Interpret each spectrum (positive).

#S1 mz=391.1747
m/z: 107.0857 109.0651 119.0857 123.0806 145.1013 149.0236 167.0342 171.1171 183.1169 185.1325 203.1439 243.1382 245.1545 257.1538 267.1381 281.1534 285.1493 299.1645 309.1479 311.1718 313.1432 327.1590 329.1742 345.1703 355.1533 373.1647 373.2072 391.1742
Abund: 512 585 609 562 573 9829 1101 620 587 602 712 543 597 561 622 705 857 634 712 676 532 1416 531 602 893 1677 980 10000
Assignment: The ion is C21H27O7+. Confidence 0.99. tR 376 s.
Peak formulas, by exact mass: 391.1742 = precursor; 373.1647 = C21H25O6+ (H2O lost); 355.1533 = C21H23O5+ (2 H2O lost); 345.1703 = C20H25O5+ (CH2O2 lost); 329.1742 = C20H25O4+ (CH2O3 lost); 327.1590 = C20H23O4+ (CH2O2 + H2O lost); 313.1432 = C19H21O4+ (C2H6O3 lost); 309.1479 = C20H21O3+ (CH6O4 lost); 299.1645 = C19H23O3+ (C2H4O4 lost); 285.1493 = C18H21O3+; 281.1534 = C19H21O2+; 267.1381 = C18H19O2+; 257.1538 = C17H21O2+; 245.1545 = C16H21O2+; 243.1382 = C16H19O2+; 203.1439 = C14H19O+; 185.1325 = C14H17+; 183.1169 = C14H15+; 171.1171 = C13H15+; 167.0342 = C8H7O4+; 149.0236 = C8H5O3+; 145.1013 = C11H13+; 119.0857 = C9H11+; 109.0651 = C7H9O+; 107.0857 = C8H11+

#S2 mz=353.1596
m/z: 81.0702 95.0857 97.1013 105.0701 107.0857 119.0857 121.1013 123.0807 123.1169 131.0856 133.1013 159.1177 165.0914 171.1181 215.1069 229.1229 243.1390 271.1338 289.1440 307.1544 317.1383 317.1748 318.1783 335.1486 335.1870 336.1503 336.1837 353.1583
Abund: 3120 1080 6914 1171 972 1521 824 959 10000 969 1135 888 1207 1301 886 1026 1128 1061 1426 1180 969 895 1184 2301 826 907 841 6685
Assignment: Likely formula C18H24O7 ([M+H]+, ion C18H25O7+). Confidence 0.91. tR 377 s.
Peak formulas, by exact mass: 353.1583 = precursor; 335.1486 = C18H23O6+ (H2O lost); 317.1383 = C18H21O5+ (2 H2O lost); 307.1544 = C17H23O5+ (CH2O2 lost); 289.1440 = C17H21O4+ (CH2O2 + H2O lost); 271.1338 = C17H19O3+ (CH6O4 lost); 243.1390 = C16H19O2+; 229.1229 = C15H17O2+; 215.1069 = C14H15O2+; 165.0914 = C10H13O2+; 159.1177 = C12H15+; 133.1013 = C10H13+; 131.0856 = C10H11+; 123.1169 = C9H15+; 121.1013 = C9H13+; 119.0857 = C9H11+; 107.0857 = C8H11+; 105.0701 = C8H9+; 97.1013 = C7H13+; 95.0857 = C7H11+; 81.0702 = C6H9+

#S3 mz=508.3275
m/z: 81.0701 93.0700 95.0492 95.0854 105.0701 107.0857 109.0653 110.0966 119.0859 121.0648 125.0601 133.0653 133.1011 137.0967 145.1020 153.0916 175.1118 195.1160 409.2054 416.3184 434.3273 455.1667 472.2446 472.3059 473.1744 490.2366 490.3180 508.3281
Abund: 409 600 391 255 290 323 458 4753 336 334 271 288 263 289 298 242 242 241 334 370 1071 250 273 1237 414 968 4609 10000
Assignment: The ion is C28H46NO7+. Confidence 1.00. tR 379 s.
Peak formulas, by exact mass: 508.3281 = precursor; 490.3180 = C28H44NO6+ (H2O lost); 472.3059 = C28H42NO5+ (2 H2O lost); 434.3273 = C26H44NO4+ (C2H2O3 lost); 195.1160 = C15H15+; 175.1118 = C12H15O+; 153.0916 = C9H13O2+; 145.1020 = C11H13+; 137.0967 = C9H13O+; 133.1011 = C10H13+; 133.0653 = C9H9O+; 125.0601 = C7H9O2+; 121.0648 = C8H9O+; 119.0859 = C9H11+; 110.0966 = C7H12N+; 109.0653 = C7H9O+; 107.0857 = C8H11+; 105.0701 = C8H9+; 95.0854 = C7H11+; 95.0492 = C6H7O+; 93.0700 = C7H9+; 81.0701 = C6H9+

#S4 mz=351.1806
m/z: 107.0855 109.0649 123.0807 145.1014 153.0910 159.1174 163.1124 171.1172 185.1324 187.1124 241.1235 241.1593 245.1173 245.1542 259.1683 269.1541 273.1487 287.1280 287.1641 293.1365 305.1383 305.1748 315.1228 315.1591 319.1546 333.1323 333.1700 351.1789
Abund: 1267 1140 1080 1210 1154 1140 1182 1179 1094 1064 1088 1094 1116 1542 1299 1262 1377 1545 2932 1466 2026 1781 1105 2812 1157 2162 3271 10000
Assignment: Likely formula C19H26O6 ([M+H]+, ion C19H27O6+). Confidence 0.91. tR 380 s.
Peak formulas, by exact mass: 351.1789 = precursor; 333.1700 = C19H25O5+ (H2O lost); 319.1546 = C18H23O5+ (CH4O lost); 315.1591 = C19H23O4+ (2 H2O lost); 305.1748 = C18H25O4+ (CH2O2 lost); 305.1383 = C17H21O5+ (C2H6O lost); 287.1641 = C18H23O3+ (CH2O2 + H2O lost); 287.1280 = C17H19O4+ (C2H8O2 lost); 273.1487 = C17H21O3+ (C2H6O3 lost); 269.1541 = C18H21O2+ (CH6O4 lost); 245.1542 = C16H21O2+; 245.1173 = C15H17O3+; 241.1593 = C17H21O+; 241.1235 = C16H17O2+; 187.1124 = C13H15O+; 185.1324 = C14H17+; 171.1172 = C13H15+; 163.1124 = C11H15O+; 159.1174 = C12H15+; 153.0910 = C9H13O2+; 145.1014 = C11H13+; 109.0649 = C7H9O+; 107.0855 = C8H11+

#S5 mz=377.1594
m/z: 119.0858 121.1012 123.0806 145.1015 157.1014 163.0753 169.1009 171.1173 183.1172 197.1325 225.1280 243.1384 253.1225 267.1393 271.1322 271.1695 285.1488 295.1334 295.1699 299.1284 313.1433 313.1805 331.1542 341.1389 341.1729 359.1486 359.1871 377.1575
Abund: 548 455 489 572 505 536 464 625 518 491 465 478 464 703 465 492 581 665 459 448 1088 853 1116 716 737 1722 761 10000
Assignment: No confident match or formula. tR 380 s.

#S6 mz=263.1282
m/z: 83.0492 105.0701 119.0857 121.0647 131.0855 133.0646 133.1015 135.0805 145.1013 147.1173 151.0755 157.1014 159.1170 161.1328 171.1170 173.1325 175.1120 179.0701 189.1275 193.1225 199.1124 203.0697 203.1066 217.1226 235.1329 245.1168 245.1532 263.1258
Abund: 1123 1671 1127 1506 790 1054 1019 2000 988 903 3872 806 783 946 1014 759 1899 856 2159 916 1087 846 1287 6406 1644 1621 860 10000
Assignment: No annotation. tR 381 s.

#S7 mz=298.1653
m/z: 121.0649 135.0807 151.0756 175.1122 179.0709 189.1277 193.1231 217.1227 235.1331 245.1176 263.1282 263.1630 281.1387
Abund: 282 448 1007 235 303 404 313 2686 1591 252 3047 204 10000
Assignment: Likely formula C15H20O5 ([M+NH4]+, ion C15H24NO5+). Confidence 1.00. tR 381 s.
Peak formulas, by exact mass: 281.1387 = C15H21O5+ (NH3 lost); 263.1282 = C15H19O4+ (H2O + NH3 lost); 235.1331 = C14H19O3+ (CH5NO2 lost); 217.1227 = C14H17O2+ (CH7NO3 lost); 189.1277 = C13H17O+; 151.0756 = C9H11O2+; 135.0807 = C9H11O+

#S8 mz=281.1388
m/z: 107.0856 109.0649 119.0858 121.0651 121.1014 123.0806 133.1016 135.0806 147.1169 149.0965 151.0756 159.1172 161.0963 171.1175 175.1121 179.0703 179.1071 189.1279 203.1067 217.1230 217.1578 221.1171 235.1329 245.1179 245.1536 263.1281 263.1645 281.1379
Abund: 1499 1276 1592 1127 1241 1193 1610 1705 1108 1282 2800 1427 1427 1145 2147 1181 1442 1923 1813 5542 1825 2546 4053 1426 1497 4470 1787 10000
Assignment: The ion is C15H21O5+. Confidence 1.00. Co-elutes with S7, which gives this ion as a fragment: possibly formed in the source. tR 381 s.
Peak formulas, by exact mass: 281.1379 = precursor; 263.1281 = C15H19O4+ (H2O lost); 245.1179 = C15H17O3+ (2 H2O lost); 235.1329 = C14H19O3+ (CH2O2 lost); 221.1171 = C13H17O3+ (C2H4O2 lost); 217.1230 = C14H17O2+ (CH2O2 + H2O lost); 203.1067 = C13H15O2+ (C2H6O3 lost); 189.1279 = C13H17O+ (C2H4O4 lost); 179.1071 = C11H15O2+; 179.0703 = C10H11O3+; 175.1121 = C12H15O+; 171.1175 = C13H15+; 161.0963 = C11H13O+; 159.1172 = C12H15+; 151.0756 = C9H11O2+; 149.0965 = C10H13O+; 147.1169 = C11H15+; 135.0806 = C9H11O+; 133.1016 = C10H13+; 121.1014 = C9H13+; 121.0651 = C8H9O+; 119.0858 = C9H11+; 109.0649 = C7H9O+; 107.0856 = C8H11+

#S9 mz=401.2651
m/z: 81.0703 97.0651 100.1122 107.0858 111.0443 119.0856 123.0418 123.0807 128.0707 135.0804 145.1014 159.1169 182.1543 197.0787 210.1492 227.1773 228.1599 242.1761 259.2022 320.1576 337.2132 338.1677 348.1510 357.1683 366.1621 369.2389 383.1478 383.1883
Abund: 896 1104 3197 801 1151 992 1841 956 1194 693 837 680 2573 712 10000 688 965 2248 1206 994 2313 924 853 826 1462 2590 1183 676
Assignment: Likely formula C20H36N2O6 ([M+H]+, ion C20H37N2O6+). Confidence 0.93. tR 382 s.
Peak formulas, by exact mass: 369.2389 = C19H33N2O5+ (CH4O lost); 337.2132 = C18H29N2O4+ (C2H8O2 lost); 259.2022 = C13H27N2O3+; 242.1761 = C13H24NO3+; 228.1599 = C12H22NO3+; 210.1492 = C12H20NO2+; 182.1543 = C11H20NO+; 159.1169 = C12H15+; 145.1014 = C11H13+; 135.0804 = C9H11O+; 128.0707 = C6H10NO2+; 119.0856 = C9H11+; 111.0443 = C6H7O2+; 107.0858 = C8H11+; 100.1122 = C6H14N+; 97.0651 = C6H9O+; 81.0703 = C6H9+

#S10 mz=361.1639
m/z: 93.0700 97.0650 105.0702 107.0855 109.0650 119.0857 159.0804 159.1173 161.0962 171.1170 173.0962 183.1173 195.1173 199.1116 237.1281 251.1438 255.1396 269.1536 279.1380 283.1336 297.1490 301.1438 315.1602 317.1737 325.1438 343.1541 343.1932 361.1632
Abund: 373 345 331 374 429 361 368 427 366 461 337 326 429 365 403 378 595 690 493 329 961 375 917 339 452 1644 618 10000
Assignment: The ion is C20H25O6+. Confidence 1.00. tR 383 s.
Peak formulas, by exact mass: 361.1632 = precursor; 343.1541 = C20H23O5+ (H2O lost); 325.1438 = C20H21O4+ (2 H2O lost); 317.1737 = C19H25O4+ (CO2 lost); 315.1602 = C19H23O4+ (CH2O2 lost); 301.1438 = C18H21O4+ (C2H4O2 lost); 297.1490 = C19H21O3+ (CH2O2 + H2O lost); 283.1336 = C18H19O3+ (C2H6O3 lost); 279.1380 = C19H19O2+ (CH6O4 lost); 269.1536 = C18H21O2+ (C2H4O4 lost); 251.1438 = C18H19O+; 237.1281 = C17H17O+; 199.1116 = C14H15O+; 195.1173 = C15H15+; 183.1173 = C14H15+; 173.0962 = C12H13O+; 171.1170 = C13H15+; 161.0962 = C11H13O+; 159.1173 = C12H15+; 159.0804 = C11H11O+; 119.0857 = C9H11+; 109.0650 = C7H9O+; 107.0855 = C8H11+; 105.0702 = C8H9+; 97.0650 = C6H9O+; 93.0700 = C7H9+

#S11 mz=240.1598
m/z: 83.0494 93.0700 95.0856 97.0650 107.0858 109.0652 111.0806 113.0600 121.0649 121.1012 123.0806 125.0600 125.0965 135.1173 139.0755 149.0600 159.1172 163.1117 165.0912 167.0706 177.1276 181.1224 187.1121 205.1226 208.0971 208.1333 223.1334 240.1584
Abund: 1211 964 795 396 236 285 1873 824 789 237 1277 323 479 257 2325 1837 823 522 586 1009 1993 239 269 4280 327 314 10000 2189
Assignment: The ion is C13H22NO3+. Confidence 1.00. tR 384 s.
Peak formulas, by exact mass: 240.1584 = precursor; 223.1334 = C13H19O3+ (NH3 lost); 205.1226 = C13H17O2+ (H2O + NH3 lost); 177.1276 = C12H17O+ (CH5NO2 lost); 167.0706 = C9H11O3+ (C4H11N lost); 165.0912 = C10H13O2+ (C3H9NO lost); 163.1117 = C11H15O+ (C2H7NO2 lost); 159.1172 = C12H15+ (CH7NO3 lost); 139.0755 = C8H11O2+; 125.0965 = C8H13O+; 121.0649 = C8H9O+; 113.0600 = C6H9O2+; 111.0806 = C7H11O+; 95.0856 = C7H11+; 93.0700 = C7H9+; 83.0494 = C5H7O+

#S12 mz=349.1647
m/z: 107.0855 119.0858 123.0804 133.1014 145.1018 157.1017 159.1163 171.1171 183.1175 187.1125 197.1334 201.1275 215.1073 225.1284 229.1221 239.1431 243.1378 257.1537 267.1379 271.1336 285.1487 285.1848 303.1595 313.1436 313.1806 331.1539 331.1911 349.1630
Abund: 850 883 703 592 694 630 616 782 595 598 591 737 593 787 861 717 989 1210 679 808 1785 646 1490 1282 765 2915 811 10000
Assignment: The ion is C19H25O6+. Confidence 1.00. tR 386 s.
Peak formulas, by exact mass: 349.1630 = precursor; 331.1539 = C19H23O5+ (H2O lost); 313.1436 = C19H21O4+ (2 H2O lost); 303.1595 = C18H23O4+ (CH2O2 lost); 285.1487 = C18H21O3+ (CH2O2 + H2O lost); 271.1336 = C17H19O3+ (C2H6O3 lost); 267.1379 = C18H19O2+ (CH6O4 lost); 257.1537 = C17H21O2+ (C2H4O4 lost); 243.1378 = C16H19O2+; 239.1431 = C17H19O+; 229.1221 = C15H17O2+; 225.1284 = C16H17O+; 215.1073 = C14H15O2+; 201.1275 = C14H17O+; 197.1334 = C15H17+; 187.1125 = C13H15O+; 183.1175 = C14H15+; 171.1171 = C13H15+; 159.1163 = C12H15+; 157.1017 = C12H13+; 145.1018 = C11H13+; 133.1014 = C10H13+; 119.0858 = C9H11+; 107.0855 = C8H11+

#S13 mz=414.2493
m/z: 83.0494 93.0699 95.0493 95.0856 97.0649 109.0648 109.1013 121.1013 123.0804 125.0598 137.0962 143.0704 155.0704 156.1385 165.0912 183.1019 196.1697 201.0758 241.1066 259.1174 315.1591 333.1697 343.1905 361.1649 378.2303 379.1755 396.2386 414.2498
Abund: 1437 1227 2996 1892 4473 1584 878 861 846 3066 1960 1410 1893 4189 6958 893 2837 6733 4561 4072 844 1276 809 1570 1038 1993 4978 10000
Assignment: The ion is C21H36NO7+. Confidence 1.00. tR 386 s.
Peak formulas, by exact mass: 414.2498 = precursor; 396.2386 = C21H34NO6+ (H2O lost); 343.1905 = C21H27O4+ (H9NO3 lost); 333.1697 = C19H25O5+ (C2H11NO2 lost); 315.1591 = C19H23O4+ (C2H13NO3 lost); 259.1174 = C12H19O6+; 241.1066 = C12H17O5+; 201.0758 = C9H13O5+; 196.1697 = C12H22NO+; 183.1019 = C10H15O3+; 165.0912 = C10H13O2+; 156.1385 = C9H18NO+; 155.0704 = C8H11O3+; 143.0704 = C7H11O3+; 137.0962 = C9H13O+; 125.0598 = C7H9O2+; 121.1013 = C9H13+; 109.1013 = C8H13+; 109.0648 = C7H9O+; 97.0649 = C6H9O+; 95.0856 = C7H11+; 95.0493 = C6H7O+; 93.0699 = C7H9+; 83.0494 = C5H7O+

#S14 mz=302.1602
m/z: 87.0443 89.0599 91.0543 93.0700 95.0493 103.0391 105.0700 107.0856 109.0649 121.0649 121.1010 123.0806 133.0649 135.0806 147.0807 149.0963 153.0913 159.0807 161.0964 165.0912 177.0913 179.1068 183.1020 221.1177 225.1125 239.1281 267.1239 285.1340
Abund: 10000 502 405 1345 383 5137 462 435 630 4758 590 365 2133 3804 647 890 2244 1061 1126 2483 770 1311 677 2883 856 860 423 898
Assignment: Likely formula C14H20O6 ([M+NH4]+, ion C14H24NO6+). Confidence 0.96. tR 387 s.
Peak formulas, by exact mass: 285.1340 = C14H21O6+ (NH3 lost); 267.1239 = C14H19O5+ (H2O + NH3 lost); 239.1281 = C13H19O4+ (CH5NO2 lost); 225.1125 = C12H17O4+ (C2H7NO2 lost); 221.1177 = C13H17O3+ (CH7NO3 lost); 183.1020 = C10H15O3+; 179.1068 = C11H15O2+; 177.0913 = C11H13O2+; 165.0912 = C10H13O2+; 161.0964 = C11H13O+; 159.0807 = C11H11O+; 153.0913 = C9H13O2+; 149.0963 = C10H13O+; 147.0807 = C10H11O+; 135.0806 = C9H11O+; 133.0649 = C9H9O+; 121.1010 = C9H13+; 121.0649 = C8H9O+; 109.0649 = C7H9O+; 107.0856 = C8H11+; 105.0700 = C8H9+; 103.0391 = C4H7O3+; 93.0700 = C7H9+; 91.0543 = C7H7+; 89.0599 = C4H9O2+; 87.0443 = C4H7O2+

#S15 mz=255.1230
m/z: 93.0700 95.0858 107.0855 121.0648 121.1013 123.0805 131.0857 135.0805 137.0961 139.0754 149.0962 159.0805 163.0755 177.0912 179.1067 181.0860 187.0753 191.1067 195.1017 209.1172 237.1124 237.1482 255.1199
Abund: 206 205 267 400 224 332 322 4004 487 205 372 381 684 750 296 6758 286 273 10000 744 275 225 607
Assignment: Likely formula C13H18O5 ([M+H]+, ion C13H19O5+). Confidence 0.93. tR 389 s.
Peak formulas, by exact mass: 209.1172 = C12H17O3+ (CH2O2 lost); 195.1017 = C11H15O3+ (C2H4O2 lost); 181.0860 = C10H13O3+ (C3H6O2 lost); 177.0912 = C11H13O2+ (C2H6O3 lost); 163.0755 = C10H11O2+ (C3H8O3 lost); 137.0961 = C9H13O+; 135.0805 = C9H11O+

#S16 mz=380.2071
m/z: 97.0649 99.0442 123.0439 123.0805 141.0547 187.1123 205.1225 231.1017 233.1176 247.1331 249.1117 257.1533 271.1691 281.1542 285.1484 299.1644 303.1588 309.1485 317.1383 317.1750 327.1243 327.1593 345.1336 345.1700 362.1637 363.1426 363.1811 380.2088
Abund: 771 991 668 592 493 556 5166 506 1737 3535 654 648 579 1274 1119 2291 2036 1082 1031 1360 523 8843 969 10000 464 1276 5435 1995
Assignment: Likely formula C20H26O6 ([M+NH4]+, ion C20H30NO6+). Confidence 0.99. tR 390 s.
Peak formulas, by exact mass: 380.2088 = precursor; 363.1811 = C20H27O6+ (NH3 lost); 345.1700 = C20H25O5+ (H2O + NH3 lost); 327.1593 = C20H23O4+ (2 H2O + NH3 lost); 317.1750 = C19H25O4+ (CH5NO2 lost); 317.1383 = C18H21O5+ (C2H9NO lost); 309.1485 = C20H21O3+ (H9NO3 lost); 303.1588 = C18H23O4+ (C2H7NO2 lost); 299.1644 = C19H23O3+ (CH7NO3 lost); 285.1484 = C18H21O3+ (C2H9NO3 lost); 281.1542 = C19H21O2+ (CH9NO4 lost); 271.1691 = C18H23O2+; 257.1533 = C17H21O2+; 249.1117 = C14H17O4+; 247.1331 = C15H19O3+; 233.1176 = C14H17O3+; 231.1017 = C14H15O3+; 205.1225 = C13H17O2+; 187.1123 = C13H15O+; 141.0547 = C7H9O3+; 123.0439 = C7H7O2+; 99.0442 = C5H7O2+; 97.0649 = C6H9O+

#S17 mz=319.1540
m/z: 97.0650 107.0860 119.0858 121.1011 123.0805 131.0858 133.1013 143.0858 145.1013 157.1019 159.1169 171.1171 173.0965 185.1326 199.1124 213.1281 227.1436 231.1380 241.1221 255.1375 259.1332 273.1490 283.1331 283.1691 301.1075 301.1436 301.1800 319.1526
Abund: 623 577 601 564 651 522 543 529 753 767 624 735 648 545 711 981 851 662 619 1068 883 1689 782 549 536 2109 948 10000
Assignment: The ion is C18H23O5+. Confidence 1.00. tR 390 s.
Peak formulas, by exact mass: 319.1526 = precursor; 301.1436 = C18H21O4+ (H2O lost); 283.1331 = C18H19O3+ (2 H2O lost); 273.1490 = C17H21O3+ (CH2O2 lost); 259.1332 = C16H19O3+ (C2H4O2 lost); 255.1375 = C17H19O2+ (CH2O2 + H2O lost); 241.1221 = C16H17O2+ (C2H6O3 lost); 231.1380 = C15H19O2+ (C3H4O3 lost); 227.1436 = C16H19O+ (C2H4O4 lost); 213.1281 = C15H17O+; 199.1124 = C14H15O+; 185.1326 = C14H17+; 173.0965 = C12H13O+; 171.1171 = C13H15+; 159.1169 = C12H15+; 157.1019 = C12H13+; 145.1013 = C11H13+; 143.0858 = C11H11+; 133.1013 = C10H13+; 131.0858 = C10H11+; 121.1011 = C9H13+; 119.0858 = C9H11+; 107.0860 = C8H11+; 97.0650 = C6H9O+

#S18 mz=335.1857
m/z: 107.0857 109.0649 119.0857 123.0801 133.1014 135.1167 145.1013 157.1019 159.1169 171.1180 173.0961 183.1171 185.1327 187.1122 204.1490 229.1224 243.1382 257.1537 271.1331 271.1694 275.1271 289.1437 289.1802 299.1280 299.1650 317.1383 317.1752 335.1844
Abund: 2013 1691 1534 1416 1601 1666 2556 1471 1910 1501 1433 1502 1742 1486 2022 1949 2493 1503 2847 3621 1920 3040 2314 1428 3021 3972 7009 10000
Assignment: The ion is C19H27O5+. Confidence 1.00. tR 392 s.
Peak formulas, by exact mass: 335.1844 = precursor; 317.1752 = C19H25O4+ (H2O lost); 299.1650 = C19H23O3+ (2 H2O lost); 289.1802 = C18H25O3+ (CH2O2 lost); 289.1437 = C17H21O4+ (C2H6O lost); 275.1271 = C16H19O4+ (C3H8O lost); 271.1694 = C18H23O2+ (CH2O2 + H2O lost); 271.1331 = C17H19O3+ (C2H8O2 lost); 257.1537 = C17H21O2+ (C2H6O3 lost); 243.1382 = C16H19O2+ (C3H8O3 lost); 229.1224 = C15H17O2+; 187.1122 = C13H15O+; 185.1327 = C14H17+; 183.1171 = C14H15+; 173.0961 = C12H13O+; 171.1180 = C13H15+; 159.1169 = C12H15+; 157.1019 = C12H13+; 145.1013 = C11H13+; 135.1167 = C10H15+; 133.1014 = C10H13+; 119.0857 = C9H11+; 109.0649 = C7H9O+; 107.0857 = C8H11+

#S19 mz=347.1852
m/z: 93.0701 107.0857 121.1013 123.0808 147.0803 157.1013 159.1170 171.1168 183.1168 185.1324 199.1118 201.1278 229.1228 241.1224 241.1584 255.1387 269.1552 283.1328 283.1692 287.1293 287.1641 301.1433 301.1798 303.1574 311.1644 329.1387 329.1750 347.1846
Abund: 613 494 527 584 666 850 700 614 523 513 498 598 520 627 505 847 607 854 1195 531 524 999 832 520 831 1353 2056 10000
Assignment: The ion is C20H27O5+. Confidence 1.00. tR 393 s.
Peak formulas, by exact mass: 347.1846 = precursor; 329.1750 = C20H25O4+ (H2O lost); 311.1644 = C20H23O3+ (2 H2O lost); 301.1798 = C19H25O3+ (CH2O2 lost); 301.1433 = C18H21O4+ (C2H6O lost); 287.1641 = C18H23O3+ (C2H4O2 lost); 283.1692 = C19H23O2+ (CH2O2 + H2O lost); 283.1328 = C18H19O3+ (C2H8O2 lost); 255.1387 = C17H19O2+ (C3H8O3 lost); 241.1584 = C17H21O+; 241.1224 = C16H17O2+; 229.1228 = C15H17O2+; 201.1278 = C14H17O+; 199.1118 = C14H15O+; 185.1324 = C14H17+; 183.1168 = C14H15+; 171.1168 = C13H15+; 159.1170 = C12H15+; 157.1013 = C12H13+; 147.0803 = C10H11O+; 121.1013 = C9H13+; 107.0857 = C8H11+; 93.0701 = C7H9+

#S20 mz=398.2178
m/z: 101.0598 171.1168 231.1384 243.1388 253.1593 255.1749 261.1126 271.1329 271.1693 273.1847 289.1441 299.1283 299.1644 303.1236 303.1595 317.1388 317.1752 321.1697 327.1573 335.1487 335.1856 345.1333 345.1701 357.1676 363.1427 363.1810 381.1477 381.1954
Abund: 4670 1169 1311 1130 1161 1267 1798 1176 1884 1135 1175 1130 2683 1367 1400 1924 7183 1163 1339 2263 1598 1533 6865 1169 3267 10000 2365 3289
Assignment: Likely formula C20H28O7 ([M+NH4]+, ion C20H32NO7+). Confidence 0.97. tR 394 s.
Peak formulas, by exact mass: 363.1810 = C20H27O6+ (H2O + NH3 lost); 345.1701 = C20H25O5+ (2 H2O + NH3 lost); 335.1856 = C19H27O5+ (CH5NO2 lost); 335.1487 = C18H23O6+ (C2H9NO lost); 321.1697 = C18H25O5+ (C2H7NO2 lost); 317.1752 = C19H25O4+ (CH7NO3 lost); 317.1388 = C18H21O5+ (C2H11NO2 lost); 303.1595 = C18H23O4+ (C2H9NO3 lost); 303.1236 = C17H19O5+ (C3H13NO2 lost); 299.1644 = C19H23O3+ (CH9NO4 lost); 299.1283 = C18H19O4+ (C2H13NO3 lost); 289.1441 = C17H21O4+; 273.1847 = C18H25O2+; 271.1693 = C18H23O2+; 271.1329 = C17H19O3+; 255.1749 = C18H23O+; 253.1593 = C18H21O+; 231.1384 = C15H19O2+; 171.1168 = C13H15+; 101.0598 = C5H9O2+

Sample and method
Source given for the study: environmental samples
Mass spectrometer: Q Exactive
Material: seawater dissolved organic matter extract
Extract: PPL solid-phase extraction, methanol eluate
Setting: dark incubation experiment
Data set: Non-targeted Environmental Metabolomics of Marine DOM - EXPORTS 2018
